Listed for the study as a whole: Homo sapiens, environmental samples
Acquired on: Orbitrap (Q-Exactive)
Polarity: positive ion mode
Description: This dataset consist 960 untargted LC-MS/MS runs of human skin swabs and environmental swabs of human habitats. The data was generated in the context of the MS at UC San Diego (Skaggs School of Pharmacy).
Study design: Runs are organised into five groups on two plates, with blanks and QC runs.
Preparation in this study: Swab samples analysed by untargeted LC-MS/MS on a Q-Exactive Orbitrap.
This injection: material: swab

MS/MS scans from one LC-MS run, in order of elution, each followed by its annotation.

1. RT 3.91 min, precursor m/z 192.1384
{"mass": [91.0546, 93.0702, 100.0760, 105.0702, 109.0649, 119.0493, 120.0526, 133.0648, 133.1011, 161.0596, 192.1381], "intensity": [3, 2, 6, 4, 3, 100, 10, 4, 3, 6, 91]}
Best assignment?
Ion formula C12H18NO+; adduct and structure open.
Peaks: 100.0760 = C5H10NO+ loss of C7H8 | 119.0493 = C8H7O+ loss of C4H11N | 133.0648 = C9H9O+ loss of C3H9N | 192.1381 = C12H18NO+ precursor

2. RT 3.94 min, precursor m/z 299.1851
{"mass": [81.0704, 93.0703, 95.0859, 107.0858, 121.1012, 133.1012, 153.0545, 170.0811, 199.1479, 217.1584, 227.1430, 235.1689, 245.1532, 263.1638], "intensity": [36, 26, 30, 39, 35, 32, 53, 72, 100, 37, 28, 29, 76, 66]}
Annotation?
Ion formula C16H27O5+; adduct and structure open.
Peaks: 81.0704 = C6H9+ | 93.0703 = C7H9+ | 95.0859 = C7H11+ | 107.0858 = C8H11+ | 121.1012 = C9H13+ | 153.0545 = C8H9O3+ | 199.1479 = C15H19+ | 217.1584 = C15H21O+ loss of CH6O4 | 227.1430 = C16H19O+ loss of H8O4 | 235.1689 = C15H23O2+ loss of CH2O2 + H2O | 245.1532 = C16H21O2+ loss of 3 H2O | 263.1638 = C16H23O3+ loss of 2 H2O

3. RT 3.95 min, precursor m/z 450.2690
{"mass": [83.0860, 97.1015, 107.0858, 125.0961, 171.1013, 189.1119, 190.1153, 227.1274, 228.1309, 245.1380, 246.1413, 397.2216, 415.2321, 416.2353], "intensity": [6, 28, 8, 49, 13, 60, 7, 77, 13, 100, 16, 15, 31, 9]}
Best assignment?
Tentative composition C21H40NO9+.
Peaks: 83.0860 = C6H11+ | 97.1015 = C7H13+ | 107.0858 = C8H11+ | 125.0961 = C8H13O+ | 171.1013 = C9H15O3+ | 189.1119 = C9H17O4+ | 227.1274 = C12H19O4+ | 245.1380 = C12H21O5+ | 397.2216 = C21H33O7+ loss of 2 H2O + NH3 | 415.2321 = C21H35O8+ loss of H2O + NH3

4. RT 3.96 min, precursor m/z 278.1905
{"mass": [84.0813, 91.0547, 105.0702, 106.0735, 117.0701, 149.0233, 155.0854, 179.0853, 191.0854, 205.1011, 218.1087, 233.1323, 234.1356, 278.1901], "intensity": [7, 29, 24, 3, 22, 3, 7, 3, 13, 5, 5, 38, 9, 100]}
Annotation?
Ion formula C20H24N+; adduct and structure open. Class: Dibenzocycloheptenes.
Peaks: 84.0813 = C5H10N+ | 91.0547 = C7H7+ | 105.0702 = C8H9+ | 117.0701 = C9H9+ | 155.0854 = C12H11+ | 179.0853 = C14H11+ loss of C6H13N | 191.0854 = C15H11+ loss of C5H13N | 205.1011 = C16H13+ loss of C4H11N | 218.1087 = C17H14+• | 233.1323 = C18H17+ loss of C2H7N | 278.1901 = C20H24N+ precursor

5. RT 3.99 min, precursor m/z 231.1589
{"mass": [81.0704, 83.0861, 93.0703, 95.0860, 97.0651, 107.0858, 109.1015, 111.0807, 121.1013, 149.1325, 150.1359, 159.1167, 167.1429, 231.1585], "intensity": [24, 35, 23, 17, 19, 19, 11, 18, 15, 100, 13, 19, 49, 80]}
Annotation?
[M+H]+, C12H22O4, O=C(O)CCCCCCCCCCC(=O)O, Dodecanedioic acid [level 2] Shorthand FA 12:1;O2. Chain isomers are possible. (Lipids and lipid-like molecules > Fatty Acyls).
Peaks: 81.0704 = C6H9+ | 83.0861 = C6H11+ | 93.0703 = C7H9+ | 95.0860 = C7H11+ | 97.0651 = C6H9O+ | 107.0858 = C8H11+ | 109.1015 = C8H13+ | 111.0807 = C7H11O+ | 121.1013 = C9H13+ | 149.1325 = C11H17+ loss of CH6O4 | 159.1167 = C12H15+ loss of H8O4 | 167.1429 = C11H19O+ loss of CH2O2 + H2O | 231.1585 = C12H23O4+ precursor

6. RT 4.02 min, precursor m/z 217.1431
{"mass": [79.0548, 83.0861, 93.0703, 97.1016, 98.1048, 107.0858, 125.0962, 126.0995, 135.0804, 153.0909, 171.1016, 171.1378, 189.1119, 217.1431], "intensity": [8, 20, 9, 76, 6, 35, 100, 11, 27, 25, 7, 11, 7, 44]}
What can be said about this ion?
Ion formula C11H21O4+; adduct and structure open.
Peaks: 79.0548 = C6H7+ | 83.0861 = C6H11+ | 93.0703 = C7H9+ | 97.1016 = C7H13+ | 107.0858 = C8H11+ | 125.0962 = C8H13O+ loss of C3H8O3 | 135.0804 = C9H11O+ loss of C2H10O3 | 153.0909 = C9H13O2+ loss of C2H8O2 | 171.1016 = C9H15O3+ loss of C2H6O | 171.1378 = C10H19O2+ loss of CH2O2 | 189.1119 = C9H17O4+ loss of C2H4 | 217.1431 = C11H21O4+ precursor

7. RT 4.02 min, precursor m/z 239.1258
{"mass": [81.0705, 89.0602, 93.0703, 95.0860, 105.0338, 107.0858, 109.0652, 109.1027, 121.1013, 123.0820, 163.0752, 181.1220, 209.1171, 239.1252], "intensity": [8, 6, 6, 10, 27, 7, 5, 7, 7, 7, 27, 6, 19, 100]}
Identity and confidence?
Ion C11H20NaO4+, likely [M+Na]+ of C11H20O4; structure open. This ion alone may not settle the call.
Peaks: 81.0705 = C6H9+ | 89.0602 = C4H9O2+ | 93.0703 = C7H9+ | 95.0860 = C7H11+ | 105.0338 = C7H5O+ | 107.0858 = C8H11+ | 109.0652 = C7H9O+ | 121.1013 = C9H13+ | 181.1220 = C11H17O2+ loss of H3NaO2 | 239.1252 = C11H20NaO4+ precursor

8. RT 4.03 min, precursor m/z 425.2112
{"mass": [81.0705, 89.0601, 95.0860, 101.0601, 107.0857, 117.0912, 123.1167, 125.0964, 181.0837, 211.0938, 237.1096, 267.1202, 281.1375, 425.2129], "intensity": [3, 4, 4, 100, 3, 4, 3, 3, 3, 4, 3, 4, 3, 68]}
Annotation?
No annotation.

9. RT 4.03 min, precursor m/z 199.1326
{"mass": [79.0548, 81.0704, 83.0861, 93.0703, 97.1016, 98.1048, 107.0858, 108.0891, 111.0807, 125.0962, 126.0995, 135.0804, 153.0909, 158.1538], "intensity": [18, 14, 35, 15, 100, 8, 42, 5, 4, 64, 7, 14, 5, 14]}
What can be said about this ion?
Ion formula C11H19O3+; adduct and structure open.
Structure candidates for C11H20O4 [M+H-H2O]+, most likely first: azelaic acid monoethyl ester, CCOC(=O)CCCCCCCC(=O)O (0.30) | not listed (0.70)
Peaks: 79.0548 = C6H7+ | 81.0704 = C6H9+ | 83.0861 = C6H11+ | 93.0703 = C7H9+ | 97.1016 = C7H13+ | 107.0858 = C8H11+ loss of C3H8O3 | 111.0807 = C7H11O+ loss of C4H8O2 | 125.0962 = C8H13O+ loss of C3H6O2 | 135.0804 = C9H11O+ loss of C2H8O2 | 153.0909 = C9H13O2+ loss of C2H6O

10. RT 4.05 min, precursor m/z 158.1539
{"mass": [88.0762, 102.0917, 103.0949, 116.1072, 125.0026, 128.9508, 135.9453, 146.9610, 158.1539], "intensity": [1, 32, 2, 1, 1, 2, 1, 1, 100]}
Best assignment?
Ion C9H20NO+, likely [M+H]+ of C9H19NO; structure open.
Peaks: 102.0917 = C5H12NO+ loss of C4H8 | 158.1539 = C9H20NO+ precursor

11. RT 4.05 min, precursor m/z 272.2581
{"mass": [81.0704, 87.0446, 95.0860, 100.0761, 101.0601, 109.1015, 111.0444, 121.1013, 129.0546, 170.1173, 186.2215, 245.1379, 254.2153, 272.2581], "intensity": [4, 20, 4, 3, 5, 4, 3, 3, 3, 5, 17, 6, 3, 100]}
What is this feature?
Ion formula C16H34NO2+; adduct and structure open.
Structure candidates for C16H34NO2 [M]+, most likely first: 3-carboxypropyl-decyl-dimethylazanium, CCCCCCCCCC[N+](C)(C)CCCC(=O)O (0.23) | not listed (0.77)
Peaks: 81.0704 = C6H9+ | 87.0446 = C4H7O2+ | 95.0860 = C7H11+ | 100.0761 = C5H10NO+ | 101.0601 = C5H9O2+ | 109.1015 = C8H13+ | 121.1013 = C9H13+ | 186.2215 = C12H28N+ loss of C4H6O2 | 272.2581 = C16H34NO2+ precursor

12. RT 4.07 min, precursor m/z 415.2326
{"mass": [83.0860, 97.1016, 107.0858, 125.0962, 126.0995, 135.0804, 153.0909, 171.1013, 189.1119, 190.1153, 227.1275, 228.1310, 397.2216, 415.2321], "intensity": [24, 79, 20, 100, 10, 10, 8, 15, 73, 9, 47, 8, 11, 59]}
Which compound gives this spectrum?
Ion formula C21H35O8+; adduct and structure open.
Peaks: 83.0860 = C6H11+ | 97.1016 = C7H13+ | 107.0858 = C8H11+ | 125.0962 = C8H13O+ | 135.0804 = C9H11O+ | 153.0909 = C9H13O2+ | 171.1013 = C9H15O3+ | 189.1119 = C9H17O4+ | 227.1275 = C12H19O4+ | 397.2216 = C21H33O7+ loss of H2O | 415.2321 = C21H35O8+ precursor

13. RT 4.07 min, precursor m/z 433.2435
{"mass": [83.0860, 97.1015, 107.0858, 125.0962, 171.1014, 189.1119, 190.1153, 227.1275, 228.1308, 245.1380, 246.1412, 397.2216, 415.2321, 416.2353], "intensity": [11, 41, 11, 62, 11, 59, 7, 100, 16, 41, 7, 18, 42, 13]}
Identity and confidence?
Tentative composition C21H37O9+.
Peaks: 83.0860 = C6H11+ | 97.1015 = C7H13+ | 107.0858 = C8H11+ | 125.0962 = C8H13O+ | 171.1014 = C9H15O3+ | 189.1119 = C9H17O4+ | 227.1275 = C12H19O4+ | 245.1380 = C12H21O5+ | 397.2216 = C21H33O7+ loss of 2 H2O | 415.2321 = C21H35O8+ loss of H2O

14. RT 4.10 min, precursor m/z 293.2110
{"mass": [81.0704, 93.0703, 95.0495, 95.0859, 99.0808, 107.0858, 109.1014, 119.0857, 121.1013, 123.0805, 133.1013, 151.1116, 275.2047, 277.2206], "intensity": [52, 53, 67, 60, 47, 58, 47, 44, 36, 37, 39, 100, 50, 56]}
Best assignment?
Unassigned.

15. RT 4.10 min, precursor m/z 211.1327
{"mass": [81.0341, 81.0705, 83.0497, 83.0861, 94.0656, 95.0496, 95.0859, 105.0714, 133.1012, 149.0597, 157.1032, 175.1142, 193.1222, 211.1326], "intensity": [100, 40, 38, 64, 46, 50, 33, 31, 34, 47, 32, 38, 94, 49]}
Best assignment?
Ion formula C12H19O3+; adduct and structure open.
Peaks: 81.0341 = C5H5O+ | 81.0705 = C6H9+ | 83.0497 = C5H7O+ | 83.0861 = C6H11+ | 95.0496 = C6H7O+ | 95.0859 = C7H11+ | 149.0597 = C9H9O2+ loss of C3H10O | 193.1222 = C12H17O2+ loss of H2O | 211.1326 = C12H19O3+ precursor

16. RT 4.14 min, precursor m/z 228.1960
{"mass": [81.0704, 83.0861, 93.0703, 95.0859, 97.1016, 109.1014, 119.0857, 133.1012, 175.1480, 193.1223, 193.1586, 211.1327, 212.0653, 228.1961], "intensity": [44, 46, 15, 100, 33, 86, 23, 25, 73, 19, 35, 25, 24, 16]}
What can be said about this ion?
Ion formula C13H26NO2+; adduct and structure open.
Peaks: 81.0704 = C6H9+ | 83.0861 = C6H11+ | 93.0703 = C7H9+ | 95.0859 = C7H11+ | 97.1016 = C7H13+ | 109.1014 = C8H13+ | 119.0857 = C9H11+ | 175.1480 = C13H19+ loss of 2 H2O + NH3 | 193.1586 = C13H21O+ loss of H2O + NH3 | 228.1961 = C13H26NO2+ precursor

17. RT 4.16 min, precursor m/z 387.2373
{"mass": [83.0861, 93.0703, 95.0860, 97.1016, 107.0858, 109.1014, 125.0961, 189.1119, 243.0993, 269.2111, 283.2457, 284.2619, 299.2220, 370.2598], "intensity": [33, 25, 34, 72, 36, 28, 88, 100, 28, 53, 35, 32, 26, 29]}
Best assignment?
Ion formula C20H35O7+; adduct and structure open.
Peaks: 83.0861 = C6H11+ | 93.0703 = C7H9+ | 95.0860 = C7H11+ | 97.1016 = C7H13+ | 107.0858 = C8H11+ | 109.1014 = C8H13+ | 125.0961 = C8H13O+ | 189.1119 = C9H17O4+ | 269.2111 = C16H29O3+ | 299.2220 = C17H31O4+ loss of C3H4O3

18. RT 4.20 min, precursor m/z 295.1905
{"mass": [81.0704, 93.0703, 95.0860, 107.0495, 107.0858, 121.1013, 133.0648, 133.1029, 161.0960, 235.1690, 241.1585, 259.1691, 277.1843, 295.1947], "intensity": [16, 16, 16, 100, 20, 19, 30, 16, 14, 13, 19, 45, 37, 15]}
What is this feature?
Ion formula C17H27O4+; adduct and structure open.
Peaks: 81.0704 = C6H9+ | 93.0703 = C7H9+ | 95.0860 = C7H11+ | 107.0495 = C7H7O+ | 107.0858 = C8H11+ | 121.1013 = C9H13+ | 133.0648 = C9H9O+ | 161.0960 = C11H13O+ | 235.1690 = C15H23O2+ loss of C2H4O2 | 241.1585 = C17H21O+ loss of 3 H2O | 259.1691 = C17H23O2+ loss of 2 H2O

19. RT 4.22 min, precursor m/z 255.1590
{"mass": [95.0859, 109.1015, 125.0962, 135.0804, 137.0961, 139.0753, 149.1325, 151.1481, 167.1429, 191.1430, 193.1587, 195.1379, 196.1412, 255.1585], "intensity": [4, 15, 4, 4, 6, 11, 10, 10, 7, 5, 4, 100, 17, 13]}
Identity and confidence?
Ion formula C14H23O4+; adduct and structure open.
Peaks: 95.0859 = C7H11+ | 109.1015 = C8H13+ | 137.0961 = C9H13O+ | 139.0753 = C8H11O2+ | 149.1325 = C11H17+ | 151.1481 = C11H19+ | 167.1429 = C11H19O+ loss of C3H4O3 | 191.1430 = C13H19O+ loss of CH2O2 + H2O | 195.1379 = C12H19O2+ loss of C2H4O2 | 255.1585 = C14H23O4+ precursor

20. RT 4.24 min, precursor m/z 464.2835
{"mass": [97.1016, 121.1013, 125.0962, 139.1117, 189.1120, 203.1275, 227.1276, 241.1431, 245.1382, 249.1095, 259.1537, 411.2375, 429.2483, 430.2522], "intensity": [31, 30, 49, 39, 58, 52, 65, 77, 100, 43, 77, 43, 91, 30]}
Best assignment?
Ion formula C22H42NO9+; adduct and structure open.
Peaks: 97.1016 = C7H13+ | 121.1013 = C9H13+ | 125.0962 = C8H13O+ | 139.1117 = C9H15O+ | 189.1120 = C9H17O4+ | 203.1275 = C10H19O4+ | 227.1276 = C12H19O4+ | 241.1431 = C13H21O4+ | 245.1382 = C12H21O5+ | 259.1537 = C13H23O5+ | 411.2375 = C22H35O7+ loss of 2 H2O + NH3 | 429.2483 = C22H37O8+ loss of H2O + NH3
